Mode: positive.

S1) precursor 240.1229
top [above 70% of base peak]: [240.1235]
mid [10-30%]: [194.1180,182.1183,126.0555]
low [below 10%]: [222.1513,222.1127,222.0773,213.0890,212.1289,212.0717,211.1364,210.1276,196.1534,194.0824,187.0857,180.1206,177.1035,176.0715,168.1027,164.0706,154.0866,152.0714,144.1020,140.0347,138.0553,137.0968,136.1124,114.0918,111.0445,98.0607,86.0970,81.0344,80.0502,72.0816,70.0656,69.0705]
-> Ion C12H18NO4+, likely [M+H]+ of C12H17NO4; structure open. Likely class: Carboxylic acids and derivatives. Confidence 0.97. Eluted at 9.7 min.
Peak assignments: 69.0705: C5H9+; 70.0656: C4H8N+; 72.0816: C4H10N+; 80.0502: C5H6N+; 81.0344: C5H5O+; 86.0970: C5H12N+; 98.0607: C5H8NO+; 111.0445: C6H7O2+; 114.0918: C6H12NO+; 126.0555: C6H8NO2+; 136.1124: C9H14N+; 137.0968: C9H13O+; 138.0553: C7H8NO2+; 140.0347: C6H6NO3+; 144.1020: C7H14NO2+ loss of C5H4O2; 152.0714: C8H10NO2+ loss of C4H8O2; 154.0866: C8H12NO2+ loss of C4H6O2; 164.0706: C9H10NO2+ loss of C3H8O2; 168.1027: C9H14NO2+ loss of C3H4O2; 176.0715: C10H10NO2+ loss of C2H8O2; 182.1183: C10H16NO2+ loss of C2H2O2; 194.0824: C10H12NO3+ loss of C2H6O; 194.1180: C11H16NO2+ loss of CH2O2; 212.1289: C11H18NO3+ loss of CO; 222.1127: C12H16NO3+ loss of H2O; 240.1235: C12H18NO4+ (precursor)

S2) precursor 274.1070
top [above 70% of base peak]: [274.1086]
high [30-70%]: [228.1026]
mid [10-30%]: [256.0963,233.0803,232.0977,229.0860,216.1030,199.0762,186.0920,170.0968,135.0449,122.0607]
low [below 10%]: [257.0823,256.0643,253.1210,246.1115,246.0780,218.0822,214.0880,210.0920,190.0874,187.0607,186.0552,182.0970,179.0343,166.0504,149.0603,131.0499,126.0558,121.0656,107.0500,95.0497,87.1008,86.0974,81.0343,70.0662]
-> Composition C15H16NO4+; not identified further. Confidence 1.00. Eluted at 9.7 min.
Peak assignments: 70.0662: C4H8N+; 81.0343: C5H5O+; 95.0497: C6H7O+; 107.0500: C7H7O+; 121.0656: C8H9O+; 122.0607: C7H8NO+; 126.0558: C6H8NO2+; 131.0499: C9H7O+; 135.0449: C8H7O2+; 149.0603: C9H9O2+; 166.0504: C8H8NO3+; 170.0968: C12H12N+; 179.0343: C9H7O4+ loss of C6H9N; 182.0970: C13H12N+ loss of C2H4O4; 186.0552: C11H8NO2+ loss of C4H8O2; 186.0920: C12H12NO+ loss of C3H4O3; 190.0874: C11H12NO2+ loss of C4H4O2; 199.0762: C13H11O2+ loss of C2H5NO2; 210.0920: C14H12NO+ loss of CH2O2 + H2O; 214.0880: C13H12NO2+ loss of C2H4O2; 216.1030: C13H14NO2+ loss of C2H2O2; 218.0822: C12H12NO3+ loss of C3H4O; 228.1026: C14H14NO2+ loss of CH2O2; 229.0860: C14H13O3+ loss of CH3NO; 232.0977: C13H14NO3+ loss of C2H2O; 246.0780: C13H12NO4+ loss of C2H4; 257.0823: C15H13O4+ loss of NH3; 274.1086: C15H16NO4+ (precursor)

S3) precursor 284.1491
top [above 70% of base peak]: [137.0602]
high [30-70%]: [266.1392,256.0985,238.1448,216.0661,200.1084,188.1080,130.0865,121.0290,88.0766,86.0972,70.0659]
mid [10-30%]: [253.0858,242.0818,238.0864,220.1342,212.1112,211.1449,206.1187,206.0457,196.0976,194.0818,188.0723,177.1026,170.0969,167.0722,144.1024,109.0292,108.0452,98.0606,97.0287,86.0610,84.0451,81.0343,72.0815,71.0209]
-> Ion C14H22NO5+, likely [M+H]+ of C14H21NO5; structure open. Confidence 0.83. Eluted at 9.7 min.
Ranked candidates for C14H21NO5 [M+H]+: CC(C)(CO)C(O)C(=O)NCCc1ccc(O)c(O)c1 (in silico) (5%); CC(C)CC(NCC(O)c1ccc(O)c(O)c1)C(=O)O (in silico) (5%); something else (90%)
Peak assignments: 70.0659: C4H8N+; 72.0815: C4H10N+; 81.0343: C5H5O+; 84.0451: C4H6NO+; 86.0610: C4H8NO+; 86.0972: C5H12N+; 88.0766: C4H10NO+; 97.0287: C5H5O2+; 98.0606: C5H8NO+; 108.0452: C6H6NO+; 109.0292: C6H5O2+; 121.0290: C7H5O2+; 130.0865: C6H12NO2+; 137.0602: C8H9O2+; 144.1024: C7H14NO2+; 170.0969: C12H12N+; 188.0723: C11H10NO2+ loss of C3H12O3; 188.1080: C12H14NO+ loss of C2H8O4; 194.0818: C10H12NO3+ loss of C4H10O2; 196.0976: C10H14NO3+ loss of C4H8O2; 200.1084: C13H14NO+ loss of CH8O4; 206.1187: C12H16NO2+ loss of C2H6O3; 220.1342: C13H18NO2+ loss of CH2O2 + H2O; 238.1448: C13H20NO3+ loss of CH2O2; 266.1392: C14H20NO4+ loss of H2O

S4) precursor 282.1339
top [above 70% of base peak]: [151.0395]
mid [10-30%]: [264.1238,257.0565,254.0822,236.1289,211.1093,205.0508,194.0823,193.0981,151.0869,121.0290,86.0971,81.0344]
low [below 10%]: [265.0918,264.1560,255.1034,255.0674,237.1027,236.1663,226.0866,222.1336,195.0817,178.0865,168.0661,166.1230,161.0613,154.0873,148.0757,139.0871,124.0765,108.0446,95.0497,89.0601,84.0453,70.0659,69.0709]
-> Ion C14H20NO5+, likely [M+H]+ of C14H19NO5; structure open. Likely class: Carboxylic acids and derivatives. Confidence 0.94. Eluted at 9.7 min.
Peak assignments: 69.0709: C5H9+; 70.0659: C4H8N+; 81.0344: C5H5O+; 84.0453: C4H6NO+; 86.0971: C5H12N+; 89.0601: C4H9O2+; 95.0497: C6H7O+; 108.0446: C6H6NO+; 121.0290: C7H5O2+; 124.0765: C7H10NO+; 148.0757: C9H10NO+; 151.0395: C8H7O3+; 154.0873: C8H12NO2+; 161.0613: C10H9O2+; 166.1230: C10H16NO+; 168.0661: C8H10NO3+; 178.0865: C10H12NO2+; 194.0823: C10H12NO3+ loss of C4H8O2; 205.0508: C11H9O4+ loss of C3H11NO; 236.1289: C13H18NO3+ loss of CH2O2; 264.1238: C14H18NO4+ loss of H2O

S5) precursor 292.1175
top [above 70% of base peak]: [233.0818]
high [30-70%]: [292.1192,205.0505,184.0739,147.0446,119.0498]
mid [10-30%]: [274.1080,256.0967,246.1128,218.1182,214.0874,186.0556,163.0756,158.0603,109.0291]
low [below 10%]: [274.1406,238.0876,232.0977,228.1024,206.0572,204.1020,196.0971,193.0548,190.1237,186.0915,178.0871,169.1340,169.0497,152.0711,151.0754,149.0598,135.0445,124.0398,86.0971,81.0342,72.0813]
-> Precursor ion composition C15H18NO5+; no structure assigned. Eluted at 9.8 min.
Peak assignments: 72.0813: C4H10N+; 81.0342: C5H5O+; 86.0971: C5H12N+; 109.0291: C6H5O2+; 119.0498: C8H7O+; 124.0398: C6H6NO2+; 135.0445: C8H7O2+; 147.0446: C9H7O2+; 149.0598: C9H9O2+; 151.0754: C9H11O2+; 152.0711: C8H10NO2+; 158.0603: C10H8NO+; 163.0756: C10H11O2+; 169.0497: C8H9O4+; 178.0871: C10H12NO2+; 184.0739: C9H12O4+•; 186.0556: C11H8NO2+; 186.0915: C12H12NO+; 190.1237: C12H16NO+; 196.0971: C10H14NO3+ loss of C5H4O2; 204.1020: C12H14NO2+ loss of C3H4O3; 205.0505: C11H9O4+ loss of C4H9NO; 214.0874: C13H12NO2+ loss of C2H6O3; 218.1182: C13H16NO2+ loss of C2H2O3; 228.1024: C14H14NO2+ loss of CH2O2 + H2O; 232.0977: C13H14NO3+ loss of C2H4O2; 233.0818: C13H13O4+ loss of C2H5NO; 238.0876: C15H12NO2+ loss of 3 H2O; 246.1128: C14H16NO3+ loss of CH2O2; 274.1080: C15H16NO4+ loss of H2O; 292.1192: C15H18NO5+ (precursor)

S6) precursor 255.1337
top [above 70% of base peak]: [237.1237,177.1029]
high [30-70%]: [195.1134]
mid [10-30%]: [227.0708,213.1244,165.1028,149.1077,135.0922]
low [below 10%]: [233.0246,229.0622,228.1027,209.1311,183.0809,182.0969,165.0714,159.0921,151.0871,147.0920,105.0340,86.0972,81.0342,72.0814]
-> Ion C12H19N2O4+, likely [M+H]+ of C12H18N2O4; structure open. Confidence 0.96. Eluted at 9.8 min.
Peak assignments: 86.0972: C5H12N+; 135.0922: C8H11N2+; 147.0920: C9H11N2+; 149.1077: C9H13N2+; 159.0921: C10H11N2+ loss of C2H8O4; 165.1028: C9H13N2O+ loss of C3H6O3; 177.1029: C10H13N2O+ loss of C2H6O3; 195.1134: C10H15N2O2+ loss of C2H4O2; 213.1244: C10H17N2O3+ loss of C2H2O; 237.1237: C12H17N2O3+ loss of H2O

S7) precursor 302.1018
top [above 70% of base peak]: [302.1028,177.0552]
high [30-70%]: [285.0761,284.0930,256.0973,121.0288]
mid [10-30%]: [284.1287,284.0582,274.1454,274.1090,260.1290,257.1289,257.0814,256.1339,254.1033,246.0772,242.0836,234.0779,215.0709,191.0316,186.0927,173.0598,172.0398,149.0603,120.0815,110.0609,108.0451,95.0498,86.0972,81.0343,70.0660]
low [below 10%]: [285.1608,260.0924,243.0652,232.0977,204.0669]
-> Ion C16H16NO5+, likely [M+H]+ of C16H15NO5; structure open. Confidence 0.84. Eluted at 9.8 min.
Peak assignments: 70.0660: C4H8N+; 81.0343: C5H5O+; 95.0498: C6H7O+; 108.0451: C6H6NO+; 110.0609: C6H8NO+; 120.0815: C8H10N+; 121.0288: C7H5O2+; 149.0603: C9H9O2+; 172.0398: C10H6NO2+; 173.0598: C11H9O2+; 177.0552: C10H9O3+; 186.0927: C12H12NO+; 204.0669: C11H10NO3+ loss of C5H6O2; 215.0709: C13H11O3+ loss of C3H5NO2; 232.0977: C13H14NO3+ loss of C3H2O2; 234.0779: C12H12NO4+ loss of C4H4O; 246.0772: C13H12NO4+ loss of C3H4O; 256.0973: C15H14NO3+ loss of CH2O2; 257.0814: C15H13O4+ loss of CH3NO; 260.0924: C14H14NO4+ loss of C2H2O; 274.1090: C15H16NO4+ loss of CO; 284.0930: C16H14NO4+ loss of H2O; 285.0761: C16H13O5+ loss of NH3; 302.1028: C16H16NO5+ (precursor)

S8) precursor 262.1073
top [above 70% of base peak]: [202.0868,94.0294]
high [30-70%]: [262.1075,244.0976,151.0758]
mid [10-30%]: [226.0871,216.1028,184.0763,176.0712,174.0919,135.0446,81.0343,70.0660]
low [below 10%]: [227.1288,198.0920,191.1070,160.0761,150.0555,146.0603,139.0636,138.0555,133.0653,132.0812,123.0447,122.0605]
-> Tentative composition C14H16NO4+. This ion alone may not settle the call. Confidence 0.81. Eluted at 9.8 min.
Peak assignments: 70.0660: C4H8N+; 81.0343: C5H5O+; 94.0294: C5H4NO+; 123.0447: C7H7O2+; 132.0812: C9H10N+; 133.0653: C9H9O+; 135.0446: C8H7O2+; 138.0555: C7H8NO2+; 150.0555: C8H8NO2+; 151.0758: C9H11O2+; 160.0761: C10H10NO+; 174.0919: C11H12NO+ loss of C3H4O3; 176.0712: C10H10NO2+ loss of C4H6O2; 184.0763: C12H10NO+ loss of C2H6O3; 191.1070: C12H15O2+ loss of C2HNO2; 198.0920: C13H12NO+ loss of CH2O2 + H2O; 202.0868: C12H12NO2+ loss of C2H4O2; 216.1028: C13H14NO2+ loss of CH2O2; 226.0871: C14H12NO2+ loss of 2 H2O; 244.0976: C14H14NO3+ loss of H2O; 262.1075: C14H16NO4+ (precursor)

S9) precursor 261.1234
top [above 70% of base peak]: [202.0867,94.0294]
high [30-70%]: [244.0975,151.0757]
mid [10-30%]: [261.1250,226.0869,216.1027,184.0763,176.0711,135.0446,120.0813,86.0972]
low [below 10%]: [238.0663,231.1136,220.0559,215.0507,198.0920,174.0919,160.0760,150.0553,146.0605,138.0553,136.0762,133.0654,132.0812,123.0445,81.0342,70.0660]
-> Composition C14H17N2O3+; not identified further. Confidence 0.99. Eluted at 9.9 min.
Peak assignments: 70.0660: C4H8N+; 81.0342: C5H5O+; 86.0972: C5H12N+; 94.0294: C5H4NO+; 120.0813: C8H10N+; 123.0445: C7H7O2+; 132.0812: C9H10N+; 135.0446: C8H7O2+; 136.0762: C8H10NO+; 138.0553: C7H8NO2+; 150.0553: C8H8NO2+; 151.0757: C9H11O2+; 174.0919: C11H12NO+ loss of C3H5NO2; 176.0711: C10H10NO2+ loss of C4H7NO; 184.0763: C12H10NO+ loss of C2H7NO2; 198.0920: C13H12NO+ loss of CH5NO2; 202.0867: C12H12NO2+ loss of C2H5NO; 216.1027: C13H14NO2+ loss of CH3NO; 226.0869: C14H12NO2+ loss of H2O + NH3; 231.1136: C13H15N2O2+ loss of CH2O; 244.0975: C14H14NO3+ loss of NH3; 261.1250: C14H17N2O3+ (precursor)

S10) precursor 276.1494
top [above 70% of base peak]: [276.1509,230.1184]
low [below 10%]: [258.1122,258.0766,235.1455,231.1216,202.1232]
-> No confident match or formula. Eluted at 9.9 min.

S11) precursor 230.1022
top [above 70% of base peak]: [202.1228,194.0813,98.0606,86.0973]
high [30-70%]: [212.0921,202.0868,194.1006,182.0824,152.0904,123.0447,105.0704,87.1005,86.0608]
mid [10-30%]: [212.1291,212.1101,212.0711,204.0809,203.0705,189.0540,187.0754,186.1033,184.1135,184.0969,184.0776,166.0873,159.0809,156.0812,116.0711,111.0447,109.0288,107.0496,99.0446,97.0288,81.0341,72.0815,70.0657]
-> Composition C10H16NO5+; not identified further. Confidence 0.98. Eluted at 9.9 min.
Peak assignments: 70.0657: C4H8N+; 72.0815: C4H10N+; 81.0341: C5H5O+; 86.0608: C4H8NO+; 86.0973: C5H12N+; 97.0288: C5H5O2+; 98.0606: C5H8NO+; 99.0446: C5H7O2+; 105.0704: C8H9+; 107.0496: C7H7O+; 109.0288: C6H5O2+; 111.0447: C6H7O2+; 116.0711: C5H10NO2+; 123.0447: C7H7O2+; 166.0873: C9H12NO2+ loss of CH2O2 + H2O; 182.0824: C9H12NO3+ loss of CH4O2; 184.0969: C9H14NO3+ loss of CH2O2; 194.0813: C10H12NO3+ loss of 2 H2O; 212.0921: C10H14NO4+ loss of H2O

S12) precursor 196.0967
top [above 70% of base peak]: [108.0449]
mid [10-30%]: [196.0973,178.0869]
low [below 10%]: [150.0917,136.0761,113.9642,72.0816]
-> Composition C10H14NO3+; not identified further. Confidence 1.00. Eluted at 9.9 min.
Peak assignments: 108.0449: C6H6NO+ loss of C4H8O2; 150.0917: C9H12NO+ loss of CH2O2; 178.0869: C10H12NO2+ loss of H2O; 196.0973: C10H14NO3+ (precursor)

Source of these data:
Source given for the study: cereal vinegar sediment (food)
Instrument: Q Exactive HF-X
Extract: 80% methanol
Material: cereal vinegar sediment
Method: positive mode, HSS T3, Q Exactive HF-X
Data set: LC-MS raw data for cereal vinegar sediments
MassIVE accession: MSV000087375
